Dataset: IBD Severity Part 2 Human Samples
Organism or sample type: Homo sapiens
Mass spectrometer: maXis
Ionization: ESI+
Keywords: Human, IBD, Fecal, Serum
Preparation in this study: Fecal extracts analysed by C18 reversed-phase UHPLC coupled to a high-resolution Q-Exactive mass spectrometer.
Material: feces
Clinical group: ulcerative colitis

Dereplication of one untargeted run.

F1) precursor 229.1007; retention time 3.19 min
56.9453 , 4 | 84.9591 , 5 | 103.0538 , 5 <C8H7+ loss of C5H6N2O2> | 115.0545 , 61 <C9H7+ loss of C4H6N2O2> | 116.0568 , 6 |
117.0587 , 6 | 118.0648 , 4 <C8H8N+ loss of C5H5NO2> | 129.0705 , 4 <C10H9+ loss of C3H4N2O2> | 142.0648 , 11 <C10H8N+ loss of C3H5NO2> | 143.0708 , 4 |
158.0979 , 4 | 167.0597 , 7 <C11H7N2+ loss of C2H6O2> | 168.0704 , 10 | 182.0833 , 9 | 183.0918 , 100 <C12H11N2+ loss of CH2O2> |
184.0959 , 18
-> Ion formula C13H13N2O2+; adduct and structure open.

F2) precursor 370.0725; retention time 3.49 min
58.9606 , 9 | 67.0410 , 5 | 80.0490 , 8 | 82.0677 , 3 | 90.0329 , 3 |
93.0575 , 3 | 96.0434 , 4 | 108.0443 , 86 | 109.0493 , 6 | 110.0600 , 69 |
111.0635 , 5 | 117.0434 , 10 | 120.9784 , 2 | 121.0518 , 15 | 124.0383 , 10 |
126.0547 , 80 | 127.0596 , 8 | 133.0405 , 4 | 136.0484 , 6 <C6H6N3O+> | 137.0500 , 4 |
138.0551 , 76 | 139.0618 , 9 | 140.0160 , 10 | 155.0029 , 4 | 170.0270 , 100 |
171.0287 , 4 | 181.0398 , 29 | 201.0462 , 36 | 202.0500 , 7 | 212.0033 , 5 |
232.0098 , 3 | 274.0615 , 3 | 302.0504 , 4 | 318.0738 , 2 | 322.0644 , 12 |
337.0885 , 5
-> C15H14F2N3O4S+; most likely C15H13F2N3O4S as [M+H]+. No structure assigned. Class: Benzimidazoles.
Chance of each structure for C15H13F2N3O4S [M+H]+: COc1c(CS(=O)c2nc3ccc(OC(F)F)cc3[nH]2)[nH]ccc1=O: 0.30; COc1c(CSc2nc3cc(O)c(OC(F)F)cc3[nH]2)[nH]ccc1=O (in silico): 0.03; not listed: 0.67

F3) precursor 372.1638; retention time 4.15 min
78.0331 , 4 <C5H4N+> | 120.9779 , 3 | 131.0595 , 3 | 133.0747 , 11 <C8H9N2+> | 148.0503 , 79 |
148.0868 , 25 | 176.0815 , 100 | 177.0824 , 9 | 246.1913 , 2 | 247.9324 , 3 |
261.0028 , 2 | 310.9101 , 2 | 372.1594 , 13 <C19H23ClN5O+ (precursor)>
-> [M+H]+ of C19H22ClN5O: Trazodone, O=c1n(CCCN2CCN(c3cccc(Cl)c3)CC2)nc2ccccn12. Class: Diazinanes.
Chance of each structure for C19H22ClN5O [M+H]+: Trazodone, O=c1n(CCCN2CCN(c3cccc(Cl)c3)CC2)nc2ccccn12: 0.99; not listed: 0.01

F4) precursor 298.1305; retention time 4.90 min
70.0660 , 7 <C4H8N+> | 71.0722 , 4 | 78.0460 , 2 | 79.0541 , 2 | 91.0529 , 12 <C7H7+> |
97.0109 , 20 <C5H5S+> | 98.0184 , 5 | 111.0266 , 3 | 112.0336 , 3 | 115.0538 , 10 <C9H7+ loss of C9H13NOS> |
123.0261 , 49 <C7H7S+ loss of C11H13NO> | 124.0336 , 100 | 125.0366 , 10 | 126.0300 , 2 | 127.0532 , 6 <C10H7+ loss of C8H13NOS> |
128.0609 , 5 | 129.0692 , 17 <C10H9+ loss of C8H11NOS> | 130.0732 , 2 | 140.9113 , 2 | 141.0675 , 2 |
145.0626 , 4 <C10H9O+ loss of C8H11NS> | 153.0693 , 5 <C12H9+ loss of C6H11NOS> | 154.0703 , 3 | 155.0834 , 21 <C12H11+ loss of C6H9NOS> | 157.0643 , 21 <C11H9O+ loss of C7H11NS> |
158.9254 , 2 | 165.0711 , 8 <C10H13S+ loss of C8H7NO> | 167.0845 , 3 | 178.0761 , 4 | 179.0858 , 3 |
183.0801 , 13 <C13H11O+ loss of C5H9NS> | 184.0847 , 3 | 211.0603 , 5 | 221.0444 , 8 | 239.0540 , 7 <C15H11OS+ loss of C3H9N> |
251.0493 , 2
-> Ion formula C18H20NOS+; adduct and structure open. Class: Naphthalenes.

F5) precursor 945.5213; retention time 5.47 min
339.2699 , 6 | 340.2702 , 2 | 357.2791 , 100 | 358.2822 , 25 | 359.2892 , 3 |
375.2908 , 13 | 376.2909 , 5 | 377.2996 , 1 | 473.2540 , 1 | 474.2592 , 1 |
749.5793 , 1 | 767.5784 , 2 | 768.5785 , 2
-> Ion formula C48H81O14S2+; adduct and structure open. Class: Steroids and steroid derivatives.
Chance of each structure for C24H40O7S [2M+H]+: Ursodeoxycholic acid 3-sulfate, CC(CCC(=O)O)C1CCC2C3C(O)CC4CC(OS(=O)(=O)O)CCC4(C)C3CCC12C: 0.13; CC(CCC(=O)O)C1CCC2C3CCC4CC(OS(=O)(=O)O)CCC4(C)C3CC(O)C12C: 0.12; deoxycholic acid 12-sulfate, CC(CCC(=O)O)C1CCC2C3CCC4CC(O)CCC4(C)C3CC(OS(=O)(=O)O)C12C: 0.06; Chenodeoxycholic acid sulfate, CC(CCC(=O)O)C1CCC2C3C(OS(=O)(=O)O)CC4CC(O)CCC4(C)C3CCC12C: 0.04; not listed: 0.65

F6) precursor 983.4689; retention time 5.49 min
357.2816 , 4 <C21H41O2S+> | 397.2689 , 41 | 398.2719 , 11 | 496.2320 , 4 | 511.2033 , 5 |
517.2250 , 31 | 529.2226 , 15 | 530.2159 , 7 | 547.2197 , 8 | 787.5284 , 5 |
885.3196 , 4 | 885.4881 , 100 | 886.4899 , 40 | 887.4932 , 16 | 888.4884 , 4 |
889.4695 , 4 | 909.5063 , 10 <C48H77O14S+ loss of H3KS>
-> Ion formula C48H80KO14S2+; adduct and structure open. This ion alone may not settle the call.
